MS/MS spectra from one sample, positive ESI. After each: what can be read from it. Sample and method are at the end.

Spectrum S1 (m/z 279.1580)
    95.0854 ... 560 C7H11+
    109.1009 ... 500 C8H13+
    121.1002 ... 284 C9H13+
    123.1166 ... 305 C9H15+
    137.0953 ... 242 C9H13O+
    149.0228 ... 999 C8H5O3+
    191.1047 ... 241
    221.1134 ... 229
    261.2190 ... 262
    262.2247 ... 280
Call: C16H23O4+; most likely C16H22O4 as [M+H]+. No structure assigned. tR 4953 s.
Candidates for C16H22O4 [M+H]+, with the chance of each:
Dibutyl phthalate, CCCCOC(=O)c1ccccc1C(=O)OCCCC: 30%
Diisobutyl phthalate, CC(C)COC(=O)c1ccccc1C(=O)OCC(C)C: 5%
other: 65%

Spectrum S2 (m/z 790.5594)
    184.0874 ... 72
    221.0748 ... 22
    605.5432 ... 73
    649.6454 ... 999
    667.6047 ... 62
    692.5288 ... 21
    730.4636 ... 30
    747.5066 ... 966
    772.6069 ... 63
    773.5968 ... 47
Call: Not annotated. tR 5035 s.

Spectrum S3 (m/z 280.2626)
    95.0854 ... 65 C7H11+
    109.1010 ... 82 C8H13+
    114.0911 ... 56 C6H12NO+
    123.1165 ... 61 C9H15+
    149.1322 ... 53 C11H17+
    165.1634 ... 65 C12H21+
    179.1791 ... 56 C13H23+
    245.2257 ... 415 C18H29+ loss of H2O + NH3
    263.2365 ... 643 C18H31O+ loss of NH3
    280.2627 ... 999 precursor
Call: The ion is C18H34NO+. Likely class: Fatty Acyls. tR 5084 s.

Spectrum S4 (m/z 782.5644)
    95.0853 ... 35
    109.1012 ... 22
    124.9998 ... 55
    146.9815 ... 539 C2H5NaO4P+
    184.0729 ... 999
    264.2681 ... 40 C18H34N+
    441.2383 ... 20
    577.5179 ... 129
    599.4996 ... 85
Call: The ion is C42H82NNaO8P+. tR 5052 s.

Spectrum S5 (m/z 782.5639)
    95.0854 ... 31
    109.1010 ... 21
    124.9996 ... 49
    146.9814 ... 528 C2H5NaO4P+
    184.0729 ... 999
    264.2685 ... 42 C18H34N+
    577.5181 ... 110
    599.4999 ... 76
Call: The ion is C42H82NNaO8P+. tR 4986 s.

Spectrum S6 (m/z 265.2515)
    95.0854 ... 53 C7H11+
    97.1010 ... 65 C7H13+
    109.1009 ... 44 C8H13+
    111.1167 ... 46 C8H15+
    135.1167 ... 50 C10H15+
    222.9763 ... 120
    223.9776 ... 108
    224.9784 ... 52
    247.2416 ... 173 C18H31+ loss of H2O
    265.2518 ... 999 precursor
Call: The ion is C18H33O+. tR 4955 s.

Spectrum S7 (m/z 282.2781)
    95.0855 ... 112 C7H11+
    97.1011 ... 163 C7H13+
    111.1168 ... 117 C8H15+
    114.0912 ... 125 C6H12NO+
    128.1068 ... 95 C7H14NO+
    135.1167 ... 136 C10H15+
    149.1323 ... 123 C11H17+
    247.2416 ... 365 C18H31+ loss of H2O + NH3
    265.2522 ... 322 C18H33O+ loss of NH3
    282.2787 ... 999 precursor
Call: The ion is C18H36NO+. tR 5039 s.

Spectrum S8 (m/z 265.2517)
    95.0854 ... 58 C7H11+
    97.1010 ... 66 C7H13+
    109.1009 ... 51 C8H13+
    111.1166 ... 39 C8H15+
    135.1165 ... 51 C10H15+
    222.9760 ... 135
    223.9773 ... 124
    224.9780 ... 54
    247.2414 ... 165 C18H31+ loss of H2O
    265.2515 ... 999 precursor
Call: The ion is C18H33O+. tR 5021 s.

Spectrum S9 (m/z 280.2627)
    95.0855 ... 68 C7H11+
    109.1010 ... 80 C8H13+
    123.1166 ... 57 C9H15+
    149.1322 ... 50 C11H17+
    151.1478 ... 47 C11H19+
    165.1635 ... 55 C12H21+
    179.1791 ... 45 C13H23+
    245.2259 ... 399 C18H29+ loss of H2O + NH3
    263.2366 ... 645 C18H31O+ loss of NH3
    280.2629 ... 999 precursor
Call: The ion is C18H34NO+. tR 4951 s.

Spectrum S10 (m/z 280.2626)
    95.0854 ... 72 C7H11+
    109.1010 ... 75 C8H13+
    123.1166 ... 60 C9H15+
    128.1067 ... 55 C7H14NO+
    149.1323 ... 51 C11H17+
    165.1635 ... 68 C12H21+
    179.1792 ... 48 C13H23+
    245.2259 ... 428 C18H29+ loss of H2O + NH3
    263.2366 ... 644 C18H31O+ loss of NH3
    280.2628 ... 999 precursor
Call: The ion is C18H34NO+. Likely class: Fatty Acyls. tR 5017 s.

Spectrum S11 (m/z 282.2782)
    95.0854 ... 100 C7H11+
    97.1011 ... 162 C7H13+
    109.1010 ... 94 C8H13+
    111.1167 ... 114 C8H15+
    114.0912 ... 122 C6H12NO+
    135.1166 ... 130 C10H15+
    149.1322 ... 114 C11H17+
    247.2416 ... 367 C18H31+ loss of H2O + NH3
    265.2521 ... 327 C18H33O+ loss of NH3
    282.2787 ... 999 precursor
Call: The ion is C18H36NO+. Likely class: Fatty Acyls. tR 4972 s.

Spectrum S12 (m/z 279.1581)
    95.0854 ... 243 C7H11+
    109.1005 ... 263 C8H13+
    121.1008 ... 141 C9H13+
    123.1166 ... 113 C9H15+
    135.0791 ... 132
    137.0955 ... 165 C9H13O+
    149.0228 ... 999 C8H5O3+
    261.2183 ... 235
    261.2586 ... 116
    262.2253 ... 148
Call: C16H23O4+; most likely C16H22O4 as [M+H]+. No structure assigned. tR 5087 s.
Candidates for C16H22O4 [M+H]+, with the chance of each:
Dibutyl phthalate, CCCCOC(=O)c1ccccc1C(=O)OCCCC: 30%
Diisobutyl phthalate, CC(C)COC(=O)c1ccccc1C(=O)OCC(C)C: 5%
other: 65%

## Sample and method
Species: Mus musculus
Instrument: LTQ Orbitrap Velos
This injection: treatment: wild-type West Nile virus; extract: MPLEx chloroform/methanol, lipid phase; method: LC-MS/MS lipidomics, positive mode, C18 150 mm; material: brain cortex; time: 2 days; strain: C57BL/6J
Dataset: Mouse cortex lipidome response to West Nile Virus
